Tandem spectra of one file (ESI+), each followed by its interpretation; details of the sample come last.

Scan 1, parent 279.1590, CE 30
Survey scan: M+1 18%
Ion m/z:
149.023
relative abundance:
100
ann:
C8H5O3+
ID: Ion formula C16H23O4+; adduct and structure open. Estimated probability 0.95. Retention time: 19.4 min.
Chance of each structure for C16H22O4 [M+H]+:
Diisobutyl phthalate, CC(C)COC(=O)c1ccccc1C(=O)OCC(C)C: 0.26
Dibutyl phthalate, CCCCOC(=O)c1ccccc1C(=O)OCCCC: 0.05
Octyl hydrogen phthalate, CCCCCCCCOC(=O)c1ccccc1C(=O)O: 0.05
something else: 0.64

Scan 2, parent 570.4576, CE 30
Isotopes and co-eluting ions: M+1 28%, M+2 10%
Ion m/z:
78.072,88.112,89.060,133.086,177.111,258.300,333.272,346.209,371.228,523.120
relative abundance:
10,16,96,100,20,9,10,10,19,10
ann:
-,-,C4H9O2+,C6H13O3+,C8H17O4+,-,-,-,C16H35O9+,-
ID: Likely formula C29H60O9 ([M+NH4]+, ion C29H64NO9+). Estimated probability 0.93. Retention time: 19.4 min.
Chance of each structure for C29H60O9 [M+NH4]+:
CCCCCCCCCCCC(C)OCCOCCOCCOCCOCCOCCOCCOCCO: 0.26
CCCCCCCCCCCCCOCCOCCOCCOCCOCCOCCOCCOCCO: 0.14
CCCCCCCCCCC(CC)OCCOCCOCCOCCOCCOCCOCCOCCO (in silico): 0.04
CCCCCCC(CCCCCC)OCCOCCOCCOCCOCCOCCOCCOCCO (in silico): 0.03
something else: 0.53

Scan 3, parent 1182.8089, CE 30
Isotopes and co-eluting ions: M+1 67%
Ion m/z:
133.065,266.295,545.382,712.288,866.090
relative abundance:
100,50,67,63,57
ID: Not annotated. Retention time: 19.4 min.

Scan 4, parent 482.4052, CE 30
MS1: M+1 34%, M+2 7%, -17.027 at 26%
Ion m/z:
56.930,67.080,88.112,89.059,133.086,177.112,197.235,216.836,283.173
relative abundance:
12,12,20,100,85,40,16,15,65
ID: Ion formula C25H56NO7+; adduct and structure open. Estimated probability 0.98. Retention time: 19.4 min.

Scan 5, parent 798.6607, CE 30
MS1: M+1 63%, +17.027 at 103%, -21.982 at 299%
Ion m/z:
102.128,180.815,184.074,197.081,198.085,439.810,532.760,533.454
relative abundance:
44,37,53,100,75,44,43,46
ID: No confident match or formula. Retention time: 19.4 min.

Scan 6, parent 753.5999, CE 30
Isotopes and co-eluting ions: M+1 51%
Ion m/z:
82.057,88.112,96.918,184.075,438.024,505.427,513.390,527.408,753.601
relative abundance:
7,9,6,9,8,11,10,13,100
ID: No annotation. Retention time: 19.4 min.

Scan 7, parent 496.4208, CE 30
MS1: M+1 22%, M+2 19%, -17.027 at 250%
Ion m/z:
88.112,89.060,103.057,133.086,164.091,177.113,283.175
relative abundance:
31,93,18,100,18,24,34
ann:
-,-,-,-,C6H14NO4+,-,C12H27O7+
ID: Ion formula C26H58NO7+; adduct and structure open. Estimated probability 0.92. Retention time: 19.4 min.

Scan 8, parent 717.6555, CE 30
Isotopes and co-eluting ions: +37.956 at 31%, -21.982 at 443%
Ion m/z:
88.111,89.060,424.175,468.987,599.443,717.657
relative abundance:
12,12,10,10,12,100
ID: No confident match or formula. Retention time: 19.4 min.

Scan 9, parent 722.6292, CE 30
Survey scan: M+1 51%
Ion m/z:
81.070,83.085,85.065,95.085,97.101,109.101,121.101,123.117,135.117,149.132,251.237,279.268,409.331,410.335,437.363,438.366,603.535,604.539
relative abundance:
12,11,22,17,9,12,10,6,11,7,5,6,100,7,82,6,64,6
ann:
C6H9+,C6H11+,C5H9O+,C7H11+,C7H13+,C8H13+,C9H13+,C9H15+,C10H15+,C11H17+,C17H31O+,C19H35O+,C25H45O4+,-,C27H49O4+,-,C39H71O4+,-
ID: Best ion formula, uncertain: C44H84NO6+. Retention time: 19.4 min.

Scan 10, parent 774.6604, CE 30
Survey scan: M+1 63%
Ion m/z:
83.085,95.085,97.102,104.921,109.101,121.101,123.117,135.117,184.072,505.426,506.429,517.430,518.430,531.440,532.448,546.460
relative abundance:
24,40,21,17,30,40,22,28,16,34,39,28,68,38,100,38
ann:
C6H11+,C7H11+,C7H13+,-,C8H13+,C9H13+,C9H15+,C10H15+,C9H12O4+•,-,-,-,-,C34H59O4+,C34H60O4+•,-
ID: Likely formula C48H84O6 ([M+NH4]+, ion C48H88NO6+). Estimated probability 0.97. Retention time: 19.4 min.

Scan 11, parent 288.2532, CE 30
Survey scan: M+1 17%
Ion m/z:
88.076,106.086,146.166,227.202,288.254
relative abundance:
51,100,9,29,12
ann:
C4H10NO+,C4H12NO2+,-,-,C16H34NO3+ precursor
ID: Lauryl diethanolamide, CCCCCCCCCCCC(=O)N(CCO)CCO or a close isomer (C16H33NO3, [M+H]+). Estimated probability 0.99. Retention time: 19.4 min.
Chance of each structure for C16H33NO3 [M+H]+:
Lauryl diethanolamide, CCCCCCCCCCCC(=O)N(CCO)CCO: 0.16
something else: 0.84

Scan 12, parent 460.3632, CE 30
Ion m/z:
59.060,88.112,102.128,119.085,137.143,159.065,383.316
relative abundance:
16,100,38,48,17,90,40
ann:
-,-,-,C9H11+,-,C7H11O4+,C23H43O4+ (C2H7NO2 lost)
ID: Ion formula C25H50NO6+; adduct and structure open. Estimated probability 0.96. Retention time: 19.4 min.

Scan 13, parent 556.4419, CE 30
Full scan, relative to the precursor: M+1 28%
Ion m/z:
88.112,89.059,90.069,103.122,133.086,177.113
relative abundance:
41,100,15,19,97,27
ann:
-,C4H9O2+,-,-,C6H13O3+,-
ID: Ion formula C28H62NO9+; adduct and structure open. Estimated probability 1.00. Retention time: 19.4 min.

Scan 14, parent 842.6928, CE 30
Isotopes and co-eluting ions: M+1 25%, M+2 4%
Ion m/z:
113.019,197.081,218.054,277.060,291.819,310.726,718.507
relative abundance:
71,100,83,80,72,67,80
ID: Not annotated. Retention time: 19.5 min.

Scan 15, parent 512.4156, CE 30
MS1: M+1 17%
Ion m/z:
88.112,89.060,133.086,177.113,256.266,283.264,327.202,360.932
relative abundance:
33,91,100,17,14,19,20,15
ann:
-,C4H9O2+,C6H13O3+,-,-,-,-,-
ID: Ion formula C26H58NO8+; adduct and structure open. Estimated probability 0.99. Retention time: 19.5 min.

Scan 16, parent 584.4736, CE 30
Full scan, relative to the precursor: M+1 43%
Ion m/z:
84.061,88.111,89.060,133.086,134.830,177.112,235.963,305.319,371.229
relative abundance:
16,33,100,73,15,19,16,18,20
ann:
-,-,C4H9O2+,C6H13O3+,-,C8H17O4+,-,C22H41+,-
ID: Ion formula C30H66NO9+; adduct and structure open. Estimated probability 0.97. Retention time: 19.5 min.

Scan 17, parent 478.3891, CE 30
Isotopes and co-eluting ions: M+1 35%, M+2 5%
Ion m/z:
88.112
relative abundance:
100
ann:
C5H14N+
ID: Ion formula C29H52NO4+; adduct and structure open. Estimated probability 0.97. Retention time: 19.5 min.

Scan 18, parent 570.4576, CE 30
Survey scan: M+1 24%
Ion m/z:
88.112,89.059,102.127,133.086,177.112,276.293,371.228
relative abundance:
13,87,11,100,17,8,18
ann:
-,C4H9O2+,-,C6H13O3+,C8H17O4+,-,-
ID: Likely formula C29H60O9 ([M+NH4]+, ion C29H64NO9+). Class: Organooxygen compounds. Estimated probability 0.94. Retention time: 19.5 min.
Chance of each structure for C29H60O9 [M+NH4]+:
CCCCCCCCCCCC(C)OCCOCCOCCOCCOCCOCCOCCOCCO: 0.26
CCCCCCCCCCCCCOCCOCCOCCOCCOCCOCCOCCOCCO: 0.14
CCCCCCCCCCC(CC)OCCOCCOCCOCCOCCOCCOCCOCCO (in silico): 0.04
CCCCCCC(CCCCCC)OCCOCCOCCOCCOCCOCCOCCOCCO (in silico): 0.03
something else: 0.53

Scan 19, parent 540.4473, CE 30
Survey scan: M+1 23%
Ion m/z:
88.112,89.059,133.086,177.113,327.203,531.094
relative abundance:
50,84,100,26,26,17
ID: Ion formula C28H62NO8+; adduct and structure open. Class: Organooxygen compounds. Estimated probability 0.98. Retention time: 19.5 min.

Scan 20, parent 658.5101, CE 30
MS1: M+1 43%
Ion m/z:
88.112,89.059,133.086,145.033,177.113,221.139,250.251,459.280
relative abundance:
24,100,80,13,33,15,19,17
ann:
-,C4H9O2+,C6H13O3+,-,C8H17O4+,-,-,C20H43O11+
ID: Ion formula C33H72NO11+; adduct and structure open. Estimated probability 0.97. Retention time: 19.5 min.

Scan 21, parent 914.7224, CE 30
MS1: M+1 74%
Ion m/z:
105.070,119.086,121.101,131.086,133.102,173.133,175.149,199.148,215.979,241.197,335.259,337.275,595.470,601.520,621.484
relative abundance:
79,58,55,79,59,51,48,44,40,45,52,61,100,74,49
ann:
C8H9+,C9H11+,C9H13+,C10H11+,C10H13+,C13H17+,C13H19+,C15H19+,-,-,-,-,C39H63O4+,C42H67NO+•,-
ID: Ion formula C59H96NO6+; adduct and structure open. Estimated probability 1.00. Retention time: 19.5 min.

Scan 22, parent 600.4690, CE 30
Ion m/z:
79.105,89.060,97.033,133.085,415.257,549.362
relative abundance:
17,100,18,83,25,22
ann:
-,C4H9O2+,-,C6H13O3+,-,-
ID: Polidocanol, CCCCCCCCCCCCOCCOCCOCCOCCOCCOCCOCCOCCOCCO or a close isomer (C30H62O10, [M+NH4]+). Estimated probability 0.94. Retention time: 19.5 min.
Chance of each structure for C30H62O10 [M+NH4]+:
Polidocanol, CCCCCCCCCCCCOCCOCCOCCOCCOCCOCCOCCOCCOCCO: 0.41
something else: 0.59

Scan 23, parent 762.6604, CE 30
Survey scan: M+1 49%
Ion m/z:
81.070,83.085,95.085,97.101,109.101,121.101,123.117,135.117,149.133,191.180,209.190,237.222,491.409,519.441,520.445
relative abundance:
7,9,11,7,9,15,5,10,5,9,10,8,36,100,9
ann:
C6H9+,C6H11+,C7H11+,C7H13+,C8H13+,C9H13+,C9H15+,C10H15+,C11H17+,C14H23+,C14H25O+,C16H29O+,C31H55O4+,C33H59O4+,-
ID: Level 3: TG 44:3 | C47H84O6 | [M+NH4]+. Only the total of carbons and double bonds is known. Retention time: 19.5 min.

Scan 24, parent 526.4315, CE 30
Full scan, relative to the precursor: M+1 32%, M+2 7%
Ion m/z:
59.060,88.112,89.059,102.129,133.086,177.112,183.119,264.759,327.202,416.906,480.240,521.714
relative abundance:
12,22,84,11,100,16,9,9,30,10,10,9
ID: Ion formula C27H60NO8+; adduct and structure open. Estimated probability 0.99. Retention time: 19.5 min.

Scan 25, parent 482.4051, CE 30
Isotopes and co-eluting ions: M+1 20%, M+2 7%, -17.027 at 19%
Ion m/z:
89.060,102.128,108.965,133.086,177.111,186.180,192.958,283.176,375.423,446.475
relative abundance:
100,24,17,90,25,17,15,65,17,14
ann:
-,-,-,-,-,-,-,C12H27O7+,-,-
ID: Ion formula C25H56NO7+; adduct and structure open. Class: Organooxygen compounds. Estimated probability 0.98. Retention time: 19.5 min.

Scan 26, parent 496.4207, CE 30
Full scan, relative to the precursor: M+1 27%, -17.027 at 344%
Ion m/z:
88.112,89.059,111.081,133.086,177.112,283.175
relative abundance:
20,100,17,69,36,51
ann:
-,-,C7H11O+,-,-,C12H27O7+
ID: Ion formula C26H58NO7+; adduct and structure open. Class: Organooxygen compounds. Estimated probability 0.92. Retention time: 19.5 min.

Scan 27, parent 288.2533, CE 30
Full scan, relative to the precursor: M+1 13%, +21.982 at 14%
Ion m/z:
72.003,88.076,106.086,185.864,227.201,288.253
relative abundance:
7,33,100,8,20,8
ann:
-,C4H10NO+,C4H12NO2+,-,-,C16H34NO3+ precursor
ID: Lauryl diethanolamide, CCCCCCCCCCCC(=O)N(CCO)CCO or a close isomer (C16H33NO3, [M+H]+). Estimated probability 0.99. Retention time: 19.5 min.
Chance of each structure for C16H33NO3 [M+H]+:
Lauryl diethanolamide, CCCCCCCCCCCC(=O)N(CCO)CCO: 0.16
something else: 0.84

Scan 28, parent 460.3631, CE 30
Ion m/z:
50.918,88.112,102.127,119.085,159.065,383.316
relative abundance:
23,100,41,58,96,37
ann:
-,-,-,C9H11+,C7H11O4+,C23H43O4+ (C2H7NO2 lost)
ID: Ion formula C25H50NO6+; adduct and structure open. Estimated probability 0.96. Retention time: 19.5 min.

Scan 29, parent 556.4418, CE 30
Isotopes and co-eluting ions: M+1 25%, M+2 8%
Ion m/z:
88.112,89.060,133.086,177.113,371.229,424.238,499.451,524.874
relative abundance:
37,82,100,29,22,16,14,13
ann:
-,C4H9O2+,C6H13O3+,C8H17O4+,-,-,-,-
ID: Ion formula C28H62NO9+; adduct and structure open. Estimated probability 1.00. Retention time: 19.5 min.

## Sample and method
Species: Caenorhabditis elegans
Mass spectrometer: Thermo Orbitrap ID-X Tribrid
Sample metadata: time: day 1 adult; genotype: osm-8(dr170) mutant; method: positive mode lipidomics, C18; material: whole worms (day 1 adults); medium: NGM plates with OP50, 51 mM NaCl; sample source: C.Elegans tissue
Project: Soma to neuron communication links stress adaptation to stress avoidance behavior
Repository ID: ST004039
